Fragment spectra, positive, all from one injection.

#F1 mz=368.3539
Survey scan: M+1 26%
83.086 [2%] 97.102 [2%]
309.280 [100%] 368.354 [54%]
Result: The ion is C23H46NO2+. Estimated probability 0.99. It comes off at 2.1 min. Collision energy 30.
Peak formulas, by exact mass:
- m/z 309.280 C20H37O2+ (loss of C3H9N)
- m/z 368.354 precursor

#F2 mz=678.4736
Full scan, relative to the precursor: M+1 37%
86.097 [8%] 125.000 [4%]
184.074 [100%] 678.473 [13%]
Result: The ion is C35H69NO9P+. Estimated probability 0.98. It comes off at 2.9 min. Collision energy 30.
Peak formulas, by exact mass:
- m/z 86.097 C5H12N+
- m/z 125.000 C2H6O4P+
- m/z 184.074 C5H15NO4P+
- m/z 678.473 precursor

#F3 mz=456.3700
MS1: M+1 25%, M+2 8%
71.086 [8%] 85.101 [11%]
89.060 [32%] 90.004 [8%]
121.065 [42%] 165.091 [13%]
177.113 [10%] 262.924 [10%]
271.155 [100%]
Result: The ion is C26H50NO5+. Estimated probability 1.00. It comes off at 2.6 min. Collision energy 30.
Peak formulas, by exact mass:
- m/z 71.086 C5H11+
- m/z 85.101 C6H13+
- m/z 121.065 C8H9O+
- m/z 165.091 C10H13O2+
- m/z 271.155 C14H23O5+

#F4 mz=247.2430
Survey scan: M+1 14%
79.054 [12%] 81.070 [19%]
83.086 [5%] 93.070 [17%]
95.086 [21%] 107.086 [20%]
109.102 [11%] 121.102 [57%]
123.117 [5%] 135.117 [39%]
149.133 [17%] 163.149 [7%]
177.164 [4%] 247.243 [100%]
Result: The ion is C18H31+. Estimated probability 1.00. It comes off at 2.9 min. Collision energy 30.
Peak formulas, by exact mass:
- m/z 79.054 C6H7+
- m/z 81.070 C6H9+
- m/z 83.086 C6H11+
- m/z 93.070 C7H9+
- m/z 95.086 C7H11+
- m/z 107.086 C8H11+
- m/z 109.102 C8H13+
- m/z 121.102 C9H13+
- m/z 123.117 C9H15+
- m/z 135.117 C10H15+
- m/z 149.133 C11H17+ (loss of C7H14)
- m/z 163.149 C12H19+ (loss of C6H12)
- m/z 177.164 C13H21+ (loss of C5H10)
- m/z 247.243 precursor

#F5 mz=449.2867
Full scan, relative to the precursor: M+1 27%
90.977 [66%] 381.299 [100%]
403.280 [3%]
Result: No confident match or formula. It comes off at 3.3 min. Collision energy 30.

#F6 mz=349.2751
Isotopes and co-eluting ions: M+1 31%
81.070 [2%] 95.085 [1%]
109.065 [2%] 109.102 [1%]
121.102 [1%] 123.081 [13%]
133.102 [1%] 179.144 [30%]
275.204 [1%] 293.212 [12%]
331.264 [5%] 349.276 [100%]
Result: The ion is C22H37O3+. Estimated probability 0.99. It comes off at 2.8 min. Collision energy 30.
Peak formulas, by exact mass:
- m/z 81.070 C6H9+
- m/z 95.085 C7H11+
- m/z 109.065 C7H9O+
- m/z 109.102 C8H13+
- m/z 123.081 C8H11O+
- m/z 179.144 C12H19O+
- m/z 293.212 C18H29O3+ (loss of C4H8)
- m/z 331.264 C22H35O2+ (loss of H2O)
- m/z 349.276 precursor

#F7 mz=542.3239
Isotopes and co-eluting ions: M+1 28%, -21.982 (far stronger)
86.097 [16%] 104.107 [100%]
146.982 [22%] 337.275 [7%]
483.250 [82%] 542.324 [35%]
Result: The ion is C26H50NNaO7P+. Estimated probability 0.99. It comes off at 1.2 min. Collision energy 30.
Peak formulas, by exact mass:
- m/z 86.097 C5H12N+
- m/z 104.107 C5H14NO+
- m/z 146.982 C2H5NaO4P+
- m/z 337.275 C21H37O3+
- m/z 483.250 C23H41NaO7P+ (loss of C3H9N)
- m/z 542.324 precursor

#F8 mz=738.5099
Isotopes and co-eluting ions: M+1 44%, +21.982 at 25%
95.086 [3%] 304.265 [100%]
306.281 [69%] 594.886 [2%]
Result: C41H73NO8P+; most likely C41H72NO8P as [M+H]+. No structure assigned. Estimated probability 0.94. It comes off at 3.6 min. Collision energy 30.
Possible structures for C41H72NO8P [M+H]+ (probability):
- CCC=CCC=CCC=CCCCCCCCC(=O)OCC(O)COP(=O)(O)OCCNC(=O)CCCCCCCC=CCC=CCCCCC, p=30%
- other, p=70%
Peak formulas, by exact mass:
- m/z 304.265 C20H34NO+
- m/z 306.281 C20H36NO+

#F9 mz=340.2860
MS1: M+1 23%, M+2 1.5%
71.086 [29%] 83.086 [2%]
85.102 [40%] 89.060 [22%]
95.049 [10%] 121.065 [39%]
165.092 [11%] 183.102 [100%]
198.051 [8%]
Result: C20H38NO3+; most likely C20H34O3 as [M+NH4]+. No structure assigned. Estimated probability 0.96. It comes off at 1.9 min. Collision energy 30.
Peak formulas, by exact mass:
- m/z 71.086 C5H11+
- m/z 85.102 C6H13+
- m/z 95.049 C6H7O+
- m/z 121.065 C8H9O+
- m/z 165.092 C10H13O2+
- m/z 183.102 C10H15O3+

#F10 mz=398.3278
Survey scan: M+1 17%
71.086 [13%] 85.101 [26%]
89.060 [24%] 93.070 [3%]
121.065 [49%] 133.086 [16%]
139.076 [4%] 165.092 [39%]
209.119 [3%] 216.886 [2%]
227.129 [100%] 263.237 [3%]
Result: C23H44NO4+; most likely C23H40O4 as [M+NH4]+. No structure assigned. Estimated probability 0.92. It comes off at 2.2 min. Collision energy 30.
Peak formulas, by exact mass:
- m/z 71.086 C5H11+
- m/z 85.101 C6H13+
- m/z 121.065 C8H9O+
- m/z 139.076 C8H11O2+
- m/z 165.092 C10H13O2+
- m/z 227.129 C12H19O4+

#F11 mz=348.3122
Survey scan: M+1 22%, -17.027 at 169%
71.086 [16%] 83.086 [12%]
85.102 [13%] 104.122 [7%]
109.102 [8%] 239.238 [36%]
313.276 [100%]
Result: Tentative: MG 16:0 (C19H38O4, [M+NH4]+). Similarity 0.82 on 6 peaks. It comes off at 2.7 min. Collision energy 30.
Peak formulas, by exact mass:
- m/z 71.086 C5H11+
- m/z 83.086 C6H11+
- m/z 85.102 C6H13+
- m/z 109.102 C8H13+
- m/z 239.238 C16H31O+
- m/z 313.276 C19H37O3+ (loss of H2O + NH3)

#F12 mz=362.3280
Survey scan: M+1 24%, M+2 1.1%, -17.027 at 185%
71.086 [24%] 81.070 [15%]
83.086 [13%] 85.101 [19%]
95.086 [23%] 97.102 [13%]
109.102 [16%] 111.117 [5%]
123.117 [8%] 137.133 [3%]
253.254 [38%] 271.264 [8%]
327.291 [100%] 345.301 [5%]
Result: C20H40O4, [M+NH4]+: MG 17:0 or an isomer (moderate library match). The spectrum gives chain length, not branching or attachment site. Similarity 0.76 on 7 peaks. It comes off at 3.1 min. Collision energy 30.
Peak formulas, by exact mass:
- m/z 71.086 C5H11+
- m/z 81.070 C6H9+
- m/z 83.086 C6H11+
- m/z 85.101 C6H13+
- m/z 95.086 C7H11+
- m/z 123.117 C9H15+
- m/z 327.291 C20H39O3+ (loss of H2O + NH3)

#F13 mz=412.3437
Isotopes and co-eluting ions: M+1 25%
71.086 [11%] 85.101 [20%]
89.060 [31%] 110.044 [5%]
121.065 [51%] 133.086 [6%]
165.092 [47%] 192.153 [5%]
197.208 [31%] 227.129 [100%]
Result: The ion is C24H46NO4+. Estimated probability 1.00. It comes off at 2.6 min. Collision energy 30.
Peak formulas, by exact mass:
- m/z 71.086 C5H11+
- m/z 85.101 C6H13+
- m/z 121.065 C8H9O+
- m/z 165.092 C10H13O2+
- m/z 227.129 C12H19O4+

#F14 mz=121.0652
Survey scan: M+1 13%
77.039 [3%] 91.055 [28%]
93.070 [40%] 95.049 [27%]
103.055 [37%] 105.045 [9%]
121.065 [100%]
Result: The ion is C8H9O+. Possibly formed in the source. Estimated probability 1.00. It comes off at 1.6 min. Collision energy 30.
Peak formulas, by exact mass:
- m/z 77.039 C6H5+ (loss of C2H4O)
- m/z 91.055 C7H7+ (loss of CH2O)
- m/z 93.070 C7H9+ (loss of CO)
- m/z 95.049 C6H7O+ (loss of C2H2)
- m/z 103.055 C8H7+ (loss of H2O)
- m/z 121.065 precursor

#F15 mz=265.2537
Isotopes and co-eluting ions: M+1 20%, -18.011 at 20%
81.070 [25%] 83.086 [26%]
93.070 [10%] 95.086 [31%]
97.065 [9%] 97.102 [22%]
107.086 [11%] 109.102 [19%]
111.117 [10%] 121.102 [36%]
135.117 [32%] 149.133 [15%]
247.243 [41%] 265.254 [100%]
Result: The ion is C18H33O+. Estimated probability 1.00. It comes off at 2.8 min. Collision energy 30.
Peak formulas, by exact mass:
- m/z 81.070 C6H9+
- m/z 83.086 C6H11+
- m/z 93.070 C7H9+
- m/z 95.086 C7H11+
- m/z 97.065 C6H9O+
- m/z 97.102 C7H13+
- m/z 107.086 C8H11+
- m/z 109.102 C8H13+
- m/z 111.117 C8H15+
- m/z 121.102 C9H13+
- m/z 135.117 C10H15+
- m/z 149.133 C11H17+
- m/z 247.243 C18H31+ (loss of H2O)
- m/z 265.254 precursor

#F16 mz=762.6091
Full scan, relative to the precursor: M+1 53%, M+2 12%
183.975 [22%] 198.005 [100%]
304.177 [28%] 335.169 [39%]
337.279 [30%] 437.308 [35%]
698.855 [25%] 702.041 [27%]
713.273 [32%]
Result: Unknown. It comes off at 2.1 min. Collision energy 30.

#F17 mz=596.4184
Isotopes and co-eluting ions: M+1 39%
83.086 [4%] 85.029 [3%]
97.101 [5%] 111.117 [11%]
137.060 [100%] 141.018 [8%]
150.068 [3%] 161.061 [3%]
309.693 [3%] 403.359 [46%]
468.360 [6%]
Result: C33H58NO8+; most likely C33H54O8 as [M+NH4]+. No structure assigned. Estimated probability 0.94. It comes off at 3.3 min. Collision energy 30.
Peak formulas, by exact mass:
- m/z 97.101 C7H13+
- m/z 111.117 C8H15+
- m/z 137.060 C8H9O2+
- m/z 403.359 C27H47O2+

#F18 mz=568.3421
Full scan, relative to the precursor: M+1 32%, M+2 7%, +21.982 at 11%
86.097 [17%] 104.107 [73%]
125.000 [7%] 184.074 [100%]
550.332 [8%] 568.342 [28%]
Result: LPC 22:6, C30H50NO7P, [M+H]+; lysophosphatidylcholine by its class-specific fragments. It comes off at 1.1 min. Collision energy 30.
Peak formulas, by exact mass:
- m/z 86.097 C5H12N+
- m/z 104.107 C5H14NO+
- m/z 125.000 C2H6O4P+
- m/z 184.074 C5H15NO4P+
- m/z 550.332 C30H49NO6P+ (loss of H2O)
- m/z 568.342 precursor

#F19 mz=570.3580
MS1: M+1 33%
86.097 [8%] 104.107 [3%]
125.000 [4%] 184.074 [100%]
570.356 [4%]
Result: LPC 22:5, C30H52NO7P, [M+H]+; lysophosphatidylcholine by its class-specific fragments. It comes off at 1.2 min. Collision energy 30.
Peak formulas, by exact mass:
- m/z 86.097 C5H12N+
- m/z 125.000 C2H6O4P+
- m/z 184.074 C5H15NO4P+
- m/z 570.356 precursor

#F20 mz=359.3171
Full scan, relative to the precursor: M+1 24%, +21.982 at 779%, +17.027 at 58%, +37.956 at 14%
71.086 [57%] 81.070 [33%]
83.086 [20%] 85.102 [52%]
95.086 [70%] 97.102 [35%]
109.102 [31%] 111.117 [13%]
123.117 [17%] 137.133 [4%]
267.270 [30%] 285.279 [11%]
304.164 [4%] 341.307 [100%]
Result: Level 3: C21H42O4 | [M+H]+ | MG 18:0 or isomer. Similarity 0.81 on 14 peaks. It comes off at 3.3 min. Collision energy 30.
Peak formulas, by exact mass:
- m/z 71.086 C5H11+
- m/z 81.070 C6H9+
- m/z 83.086 C6H11+
- m/z 85.102 C6H13+
- m/z 95.086 C7H11+
- m/z 97.102 C7H13+
- m/z 109.102 C8H13+
- m/z 111.117 C8H15+
- m/z 123.117 C9H15+
- m/z 137.133 C10H17+
- m/z 267.270 C18H35O+ (loss of C3H8O3)
- m/z 285.279 C18H37O2+ (loss of C3H6O2)
- m/z 341.307 C21H41O3+ (loss of H2O)

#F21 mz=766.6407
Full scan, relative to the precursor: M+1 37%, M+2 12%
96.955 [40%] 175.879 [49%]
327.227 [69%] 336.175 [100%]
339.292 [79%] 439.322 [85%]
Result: Not annotated. It comes off at 2.8 min. Collision energy 30.

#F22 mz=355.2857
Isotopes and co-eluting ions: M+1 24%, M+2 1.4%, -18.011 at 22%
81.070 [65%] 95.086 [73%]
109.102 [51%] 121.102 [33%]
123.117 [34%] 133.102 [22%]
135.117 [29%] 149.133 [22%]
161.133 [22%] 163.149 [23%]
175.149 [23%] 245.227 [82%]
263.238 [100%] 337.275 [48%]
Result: The ion is C21H39O4+. Possibly formed in the source. Estimated probability 1.00. It comes off at 1.5 min. Collision energy 30.
Peak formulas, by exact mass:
- m/z 81.070 C6H9+
- m/z 95.086 C7H11+
- m/z 109.102 C8H13+
- m/z 121.102 C9H13+
- m/z 123.117 C9H15+
- m/z 133.102 C10H13+
- m/z 135.117 C10H15+
- m/z 149.133 C11H17+
- m/z 161.133 C12H17+
- m/z 163.149 C12H19+
- m/z 175.149 C13H19+
- m/z 245.227 C18H29+
- m/z 263.238 C18H31O+ (loss of C3H8O3)
- m/z 337.275 C21H37O3+ (loss of H2O)

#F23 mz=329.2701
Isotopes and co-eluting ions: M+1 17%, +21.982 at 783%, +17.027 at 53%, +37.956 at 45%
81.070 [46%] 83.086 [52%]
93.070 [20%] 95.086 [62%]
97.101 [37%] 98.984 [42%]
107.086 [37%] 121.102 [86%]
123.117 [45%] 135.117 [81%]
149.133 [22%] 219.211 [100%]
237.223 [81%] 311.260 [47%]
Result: C19H37O4+; most likely C19H36O4 as [M+H]+. No structure assigned. Estimated probability 0.97. It comes off at 2.0 min. Collision energy 30.
Peak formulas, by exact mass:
- m/z 81.070 C6H9+
- m/z 83.086 C6H11+
- m/z 93.070 C7H9+
- m/z 95.086 C7H11+
- m/z 97.101 C7H13+
- m/z 107.086 C8H11+
- m/z 121.102 C9H13+
- m/z 123.117 C9H15+
- m/z 135.117 C10H15+
- m/z 149.133 C11H17+
- m/z 219.211 C16H27+
- m/z 237.223 C16H29O+ (loss of C3H8O3)
- m/z 311.260 C19H35O3+ (loss of H2O)

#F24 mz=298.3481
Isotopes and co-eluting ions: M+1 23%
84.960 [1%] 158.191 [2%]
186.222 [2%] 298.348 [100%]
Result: The ion is C20H44N+. Likely class: Organonitrogen compounds. Estimated probability 1.00. It comes off at 1.3 min. Collision energy 30.
Peak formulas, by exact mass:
- m/z 158.191 C10H24N+
- m/z 186.222 C12H28N+
- m/z 298.348 precursor

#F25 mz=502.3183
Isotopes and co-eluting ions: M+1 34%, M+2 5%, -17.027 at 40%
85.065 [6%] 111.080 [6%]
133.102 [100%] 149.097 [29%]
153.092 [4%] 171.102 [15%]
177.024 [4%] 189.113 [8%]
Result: C29H40O6, [M+NH4]+: CCCc1ccc(C2OC(C(O)CO)C3OC(c4ccc(CCC)cc4)OC(CCC)C3O2)cc1 or an isomer (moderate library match). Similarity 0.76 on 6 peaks. It comes off at 2.0 min. Collision energy 30.
Peak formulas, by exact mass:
- m/z 85.065 C5H9O+
- m/z 133.102 C10H13+
- m/z 149.097 C10H13O+
- m/z 153.092 C9H13O2+
- m/z 171.102 C9H15O3+
- m/z 189.113 C9H17O4+

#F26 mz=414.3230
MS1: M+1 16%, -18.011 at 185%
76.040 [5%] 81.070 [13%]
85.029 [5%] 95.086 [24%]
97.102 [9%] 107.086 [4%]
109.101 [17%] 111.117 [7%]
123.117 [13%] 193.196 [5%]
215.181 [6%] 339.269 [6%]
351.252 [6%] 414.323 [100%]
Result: Ion formula probably C23H44NO5+. This ion alone may not settle the call. Estimated probability 0.81. It comes off at 1.0 min. Collision energy 30.
Peak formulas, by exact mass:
- m/z 76.040 C2H6NO2+
- m/z 81.070 C6H9+
- m/z 85.029 C4H5O2+
- m/z 95.086 C7H11+
- m/z 97.102 C7H13+
- m/z 107.086 C8H11+
- m/z 109.101 C8H13+
- m/z 111.117 C8H15+
- m/z 123.117 C9H15+
- m/z 193.196 C14H25+
- m/z 414.323 precursor

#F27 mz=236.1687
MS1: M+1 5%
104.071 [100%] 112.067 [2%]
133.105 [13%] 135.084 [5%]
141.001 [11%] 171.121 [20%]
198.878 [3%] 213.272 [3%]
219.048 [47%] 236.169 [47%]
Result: No confident match or formula. It comes off at 2.6 min. Collision energy 30.

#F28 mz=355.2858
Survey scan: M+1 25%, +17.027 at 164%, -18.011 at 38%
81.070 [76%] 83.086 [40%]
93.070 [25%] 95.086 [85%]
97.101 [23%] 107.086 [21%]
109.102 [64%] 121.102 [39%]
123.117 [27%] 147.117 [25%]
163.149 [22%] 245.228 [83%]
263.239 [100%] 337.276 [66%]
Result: The ion is C21H39O4+. Estimated probability 1.00. It comes off at 1.1 min. Collision energy 30.
Peak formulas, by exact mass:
- m/z 81.070 C6H9+
- m/z 83.086 C6H11+
- m/z 93.070 C7H9+
- m/z 95.086 C7H11+
- m/z 97.101 C7H13+
- m/z 107.086 C8H11+
- m/z 109.102 C8H13+
- m/z 121.102 C9H13+
- m/z 123.117 C9H15+
- m/z 147.117 C11H15+
- m/z 163.149 C12H19+
- m/z 245.228 C18H29+
- m/z 263.239 C18H31O+ (loss of C3H8O3)
- m/z 337.276 C21H37O3+ (loss of H2O)

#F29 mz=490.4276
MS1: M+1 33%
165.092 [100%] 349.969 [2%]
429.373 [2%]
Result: The ion is C31H56NO3+. Estimated probability 0.96. It comes off at 3.6 min. Collision energy 30.
Peak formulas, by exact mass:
- m/z 165.092 C10H13O2+

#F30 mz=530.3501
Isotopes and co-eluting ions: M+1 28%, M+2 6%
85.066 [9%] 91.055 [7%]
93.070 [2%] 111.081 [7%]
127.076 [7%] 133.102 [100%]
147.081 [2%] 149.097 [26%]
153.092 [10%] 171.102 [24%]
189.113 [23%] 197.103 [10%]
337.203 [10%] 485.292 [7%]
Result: The ion is C31H48NO6+. Estimated probability 0.97. It comes off at 1.9 min. Collision energy 30.
Peak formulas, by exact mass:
- m/z 85.066 C5H9O+
- m/z 91.055 C7H7+
- m/z 111.081 C7H11O+
- m/z 127.076 C7H11O2+
- m/z 133.102 C10H13+
- m/z 149.097 C10H13O+
- m/z 153.092 C9H13O2+
- m/z 171.102 C9H15O3+
- m/z 189.113 C9H17O4+
- m/z 197.103 C7H17O6+
- m/z 485.292 C29H41O6+ (loss of C2H7N)

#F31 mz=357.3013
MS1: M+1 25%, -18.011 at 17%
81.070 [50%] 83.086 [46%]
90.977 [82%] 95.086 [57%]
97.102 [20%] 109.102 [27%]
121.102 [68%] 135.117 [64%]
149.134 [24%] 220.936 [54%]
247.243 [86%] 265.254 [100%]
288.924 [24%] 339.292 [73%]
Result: Lipid MG 18:1 (C21H40O4, [M+H]+); chains and positions are not fixed. Estimated probability 0.93. It comes off at 2.0 min. Collision energy 30.
Peak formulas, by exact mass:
- m/z 81.070 C6H9+
- m/z 83.086 C6H11+
- m/z 95.086 C7H11+
- m/z 97.102 C7H13+
- m/z 109.102 C8H13+
- m/z 121.102 C9H13+
- m/z 135.117 C10H15+
- m/z 149.134 C11H17+
- m/z 247.243 C18H31+
- m/z 265.254 C18H33O+ (loss of C3H8O3)

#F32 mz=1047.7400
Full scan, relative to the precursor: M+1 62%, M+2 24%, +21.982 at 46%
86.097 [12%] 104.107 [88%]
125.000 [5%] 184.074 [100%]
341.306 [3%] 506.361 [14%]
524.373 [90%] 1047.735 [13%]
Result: The ion is C52H109N2O14P2+. Estimated probability 0.99. It comes off at 2.2 min. Collision energy 30.
Peak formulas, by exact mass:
- m/z 86.097 C5H12N+
- m/z 104.107 C5H14NO+
- m/z 125.000 C2H6O4P+
- m/z 184.074 C5H15NO4P+
- m/z 506.361 C26H53NO6P+
- m/z 1047.735 precursor

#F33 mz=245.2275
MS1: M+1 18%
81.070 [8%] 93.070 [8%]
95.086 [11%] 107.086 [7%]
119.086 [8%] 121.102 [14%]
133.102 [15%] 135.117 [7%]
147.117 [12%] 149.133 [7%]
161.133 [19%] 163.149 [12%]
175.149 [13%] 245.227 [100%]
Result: The ion is C18H29+. Estimated probability 1.00. It comes off at 2.2 min. Collision energy 30.
Peak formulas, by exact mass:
- m/z 81.070 C6H9+
- m/z 93.070 C7H9+
- m/z 95.086 C7H11+
- m/z 107.086 C8H11+
- m/z 119.086 C9H11+
- m/z 121.102 C9H13+
- m/z 133.102 C10H13+
- m/z 135.117 C10H15+
- m/z 147.117 C11H15+ (loss of C7H14)
- m/z 149.133 C11H17+ (loss of C7H12)
- m/z 161.133 C12H17+ (loss of C6H12)
- m/z 163.149 C12H19+ (loss of C6H10)
- m/z 175.149 C13H19+ (loss of C5H10)
- m/z 245.227 precursor

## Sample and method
Source: Homo sapiens
Instrument: Thermo Q Exactive Plus Orbitrap
Material: jejunum lumen supernatant
Time: time point 10
Method: CSH, positive mode
This injection: factor: Time point 10
Study: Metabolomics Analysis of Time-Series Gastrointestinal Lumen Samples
